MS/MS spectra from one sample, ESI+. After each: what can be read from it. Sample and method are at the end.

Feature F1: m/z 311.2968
strong (>30%): 247.2442 [C18H31+ (loss of C2H8O2)] 265.2543 [C18H33O+ (loss of C2H6O)] 311.2961 [C20H39O2+ precursor]
medium (5-30%): 81.0682 83.0867 [C6H11+] 95.0860 [C7H11+] 97.1005 [C7H13+] 107.0855 [C8H11+] 109.1016 [C8H13+] 111.1169 [C8H15+] 121.1016 [C9H13+] 125.0993 135.1200 139.1115 [C9H15O+] 149.1336 [C11H17+] 163.1520 164.1546 248.2484 266.2641
weak (<5%): 83.0506 [C5H7O+] 93.0686 [C7H9+] 123.1179 [C9H15+] 125.1315 [C9H17+] 138.0910 138.1350 143.1478 165.1665 [C12H21+] 167.1435 [C11H19O+] 171.1485 177.1671 191.1846 199.1712 [C12H23O2+] 205.2018 209.1936 [C14H25O+] 223.2413 [C16H31+ (loss of C4H8O2)] 241.2166 [C15H29O2+ (loss of C5H10)]
Interpretation: C20H39O2+; most likely C20H38O2 as [M+H]+. No structure assigned. Retention 12.2 min.

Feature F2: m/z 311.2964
strong (>30%): 247.2446 [C18H31+ (loss of C2H8O2)] 311.2964 [C20H39O2+ precursor]
medium (5-30%): 85.0995 97.0644 [C6H9O+] 97.1014 [C7H13+] 111.0822 [C7H11O+] 111.1190 [C8H15+] 121.1037 [C9H13+] 125.1333 [C9H17+] 135.1179 [C10H15+] 149.1314 [C11H17+] 157.1228 163.1477 [C12H19+] 165.1638 [C12H21+] 177.1646 223.2418 [C16H31+ (loss of C4H8O2)] 248.2485 265.2539 [C18H33O+ (loss of C2H6O)] 266.2568
weak (<5%): 81.0671 83.0862 [C6H11+] 95.0849 [C7H11+] 109.1031 [C8H13+] 113.1304 115.0770 137.1357 139.1204 139.1475 153.1318 171.1449 181.2078 209.2032 227.2023 241.2155 244.8427 246.1951
Interpretation: Level 3: C20H38O2 | [M+H]+ | FA 18:1 ethyl ester or isomer. The chain is known only by its carbons and double bonds. Retention 12.3 min.

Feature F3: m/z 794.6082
strong (>30%): 184.0757
medium (5-30%): 125.0016 [C2H6O4P+] 185.0766 605.5491 606.5516 [C38H72NO4+] 790.6238 791.6284 794.6088 [C46H85NO7P+ precursor]
weak (<5%): 158.0829 186.0815 341.3027 352.2860 523.4686 607.5627 791.5665 792.6152
Interpretation: ether phosphatidylcholine; PC O-38:5; C46H84NO7P; [M+H]+. Retention 12.3 min.

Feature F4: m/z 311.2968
strong (>30%): 81.0689 [C6H9+] 135.1178 [C10H15+] 247.2448 [C18H31+ (loss of C2H8O2)] 265.2532 [C18H33O+ (loss of C2H6O)] 311.2943 [C20H39O2+ precursor]
medium (5-30%): 79.0532 [C6H7+] 83.0849 [C6H11+] 84.0826 87.0440 [C4H7O2+] 93.0697 [C7H9+] 97.0649 [C6H9O+] 97.1006 [C7H13+] 109.1027 [C8H13+] 111.0788 111.1179 [C8H15+] 112.1185 115.0728 121.0804 121.1030 [C9H13+] 123.1191 [C9H15+] 125.0184 125.1352 143.1098 149.1369 150.1383 151.1480 [C11H19+] 153.1301 [C10H17O+] 154.1306 163.1478 [C12H19+] 177.1667 185.1561 [C11H21O2+] 209.1974 247.2082 248.2442 266.2558 269.2953
Interpretation: C20H39O2+; most likely C20H38O2 as [M+H]+. No structure assigned. Retention 12.4 min.

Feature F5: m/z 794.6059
strong (>30%): 184.0760
medium (5-30%): 185.0797 605.5516 606.5566 [C35H77NO4P+] 790.6212 791.6176 794.6090
weak (<5%): 186.0793 339.2917 523.4695 607.5500 791.6730 792.5555 792.6050
Interpretation: [M+H]+ of PC O-38:5, C46H84NO7P (rule-based lipid annotation). Sum composition; the individual chains are not resolved. Retention 12.4 min.

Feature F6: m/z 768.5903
strong (>30%): 184.0754
medium (5-30%): 185.0805 624.4966 [C33H71NO7P+] 765.5257 768.5891 [C44H83NO7P+ precursor]
weak (<5%): 104.1076 124.9968 385.2669 624.5426 627.5322 628.5494 631.5074 766.5440
Interpretation: ether phosphatidylcholine; PC O-36:4; C44H82NO7P; [M+H]+. Only the total of carbons and double bonds is known. Retention 12.4 min.

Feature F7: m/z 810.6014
strong (>30%): 184.0753
medium (5-30%): 185.0771 810.6015 [C46H85NO8P+ precursor]
weak (<5%): 124.9997 [C2H6O4P+] 806.5665 808.5953
Interpretation: phosphatidylcholine; PC 38:4; C46H84NO8P; [M+H]+. Sum composition; the individual chains are not resolved. Retention 12.5 min.

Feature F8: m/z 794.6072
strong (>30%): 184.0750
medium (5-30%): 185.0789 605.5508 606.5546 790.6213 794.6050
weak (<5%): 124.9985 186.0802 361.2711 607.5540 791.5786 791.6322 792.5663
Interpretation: Level 3: PC O-38:5 | C46H84NO7P | [M+H]+. Only the total of carbons and double bonds is known. Retention 12.5 min.

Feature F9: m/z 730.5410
strong (>30%): 184.0751 730.5367 [C40H77NO8P+ precursor]
medium (5-30%): 185.0791 339.2903 [C21H39O3+]
weak (<5%): 86.0956 125.0018 [C2H6O4P+] 186.0804 591.5714 726.5514 727.5513 728.5238 728.5700
Interpretation: Lipid: PC 32:2 (C40H76NO8P, [M+H]+). Only the total of carbons and double bonds is known. Retention 12.5 min.

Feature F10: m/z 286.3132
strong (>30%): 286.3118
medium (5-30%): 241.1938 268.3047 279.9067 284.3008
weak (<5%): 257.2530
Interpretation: Not annotated. Retention 12.5 min.

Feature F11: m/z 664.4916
strong (>30%): 523.4751 [C33H63O4+] 524.4761 664.4935 [C35H71NO8P+ precursor]
medium (5-30%): 95.0873 [C7H11+] 123.1171 [C9H15+] 187.1459 268.2627 [C17H34NO+] 525.4776 661.5226 662.5389
weak (<5%): 121.1012 125.1074 135.1191 137.1313 151.1509 174.1309 233.1416 300.2735 307.2567 308.2623 311.2875 311.3072 363.1772 373.2941 395.3314 397.3859 452.3561 516.4389 520.4944 526.4844 537.4149 555.4029 599.4937 630.6315 645.5363
Interpretation: Lipid: PE 30:0 (C35H70NO8P, [M+H]+). Sum composition; the individual chains are not resolved. Retention 12.7 min.

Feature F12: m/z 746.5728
strong (>30%): 184.0751
medium (5-30%): 361.2772 [C23H37O3+] 605.5560 [C39H73O4+] 743.5468 744.5797
weak (<5%): 109.1000 121.1037 125.0040 146.9841 155.0145 184.0209 185.0779 339.2938 347.2722 362.2813 606.5515 [C38H72NO4+] 607.5162 743.6195 744.4661
Interpretation: Composition C41H81NO8P+; not identified further. Retention 12.7 min.

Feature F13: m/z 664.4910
strong (>30%): 523.4734 [C33H63O4+] 524.4730 [C32H62NO4+] 664.4888 [C35H71NO8P+ precursor]
medium (5-30%): 97.1020 [C7H13+] 137.1335 [C10H17+] 268.2760 307.2636 [C20H35O2+] 383.1416 444.3837 509.4550 523.4241 525.4894 [C33H65O4+] 661.5098 661.5491 662.4758 662.5161
weak (<5%): 105.0715 133.1043 135.1202 145.1019 149.1309 155.1073 156.1196 173.1331 [C13H17+] 179.1028 200.1422 293.2629 299.2664 309.2789 [C20H37O2+] 398.3378 499.4165 532.8220 628.5361 629.5060 644.5240 661.0319
Interpretation: Lipid: PE 30:0 (C35H70NO8P, [M+H]+). Retention 12.7 min.

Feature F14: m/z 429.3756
strong (>30%): 165.0926 [C10H13O2+] 429.3744 [C29H49O2+ precursor]
medium (5-30%): 149.0976 [C10H13O+] 163.1135 [C11H15O+] 175.1153 177.0903 [C11H13O2+] 193.1194 205.1214 [C13H17O2+]
weak (<5%): 79.0560 [C6H7+] 81.0685 [C6H9+] 135.0825 [C9H11O+] 137.0943 139.0730 145.0843 151.0747 [C9H11O2+] 162.1286 164.8776 166.0582 173.1356 181.0274 188.1107 189.1263 [C13H17O+] 191.1092 [C12H15O2+] 203.1081 [C13H15O2+] 212.8282 215.1438 [C15H19O+] 246.1662 247.1652 289.2185 [C19H29O2+] 345.2768 [C23H37O2+ (loss of C6H12)] 366.7305 374.1585 411.3641 [C29H47O+ (loss of H2O)] 427.3290 427.3631 427.3953
Interpretation: Ion formula probably C29H49O2+. Retention 12.7 min.

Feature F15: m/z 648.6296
strong (>30%): 264.2705 [C18H34N+] 630.6171 [C42H80NO2+ (loss of H2O)]
medium (5-30%): 252.2697 [C17H34N+] 265.2740 282.2805 [C18H36NO+] 631.6211 645.5084 646.5071
weak (<5%): 119.0855 121.1033 123.1182 191.1845 217.1414 229.1941 239.2363 262.2530 294.2497 307.2516 310.3037 320.2725 341.2960 345.2496 509.4540 612.6024 613.6155 630.5328 632.6394 633.6367 645.5981 646.5968
Interpretation: Fragments are those of a ceramide. Mass fits Cer 18:1;O2/24:1, C42H81NO3, as [M+H]+. Double-bond positions are not determined. Retention 12.7 min.

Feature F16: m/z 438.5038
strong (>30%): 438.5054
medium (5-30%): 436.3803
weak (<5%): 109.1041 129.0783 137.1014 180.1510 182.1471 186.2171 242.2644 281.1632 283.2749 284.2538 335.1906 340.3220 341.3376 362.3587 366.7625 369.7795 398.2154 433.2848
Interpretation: Not annotated. Retention 12.7 min.

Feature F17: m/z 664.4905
strong (>30%): 523.4717 [C33H63O4+]
medium (5-30%): 137.1302 268.2651 [C17H34NO+] 307.2613 [C20H35O2+] 398.3419 524.4724 525.4738 661.5256 662.5438 664.4968 [C35H71NO8P+ precursor]
weak (<5%): 90.0541 95.0861 [C7H11+] 109.1036 111.1177 130.1557 139.1049 150.1199 154.1250 161.1441 174.1237 180.1423 204.1410 211.0067 221.0618 259.2054 299.2559 337.1614 353.3348 384.3087 389.3083 523.1110 544.4996 585.4959 625.5258 627.5156 661.4496
Interpretation: phosphatidylethanolamine; PE 30:0; C35H70NO8P; [M+H]+. Only the total of carbons and double bonds is known. Retention 12.8 min.

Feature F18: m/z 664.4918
strong (>30%): 523.4715 [C33H63O4+] 524.4773
medium (5-30%): 95.0851 [C7H11+] 123.1159 [C9H15+] 268.2666 [C17H34NO+] 299.2592 [C18H35O3+] 509.4616 [C32H61O4+] 661.5202 662.5294 664.4904 [C35H71NO8P+ precursor]
weak (<5%): 76.9518 109.0801 121.0984 133.0934 143.0751 151.1160 177.1259 185.1555 207.2185 239.2399 286.2551 307.2697 324.2611 338.2716 345.3104 398.3452 399.3517 440.2619 444.3885 452.3415 523.3444 525.4739 585.4913 631.5505 660.5219 661.4486
Interpretation: phosphatidylethanolamine; PE 30:0; C35H70NO8P; [M+H]+. Retention 12.8 min.

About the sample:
Organism: Mus musculus
Instrument: maXis
Preparation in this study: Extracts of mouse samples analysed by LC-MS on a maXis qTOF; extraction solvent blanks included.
This injection: model: MUP-uPA; genotype: Cd8a knockout
Data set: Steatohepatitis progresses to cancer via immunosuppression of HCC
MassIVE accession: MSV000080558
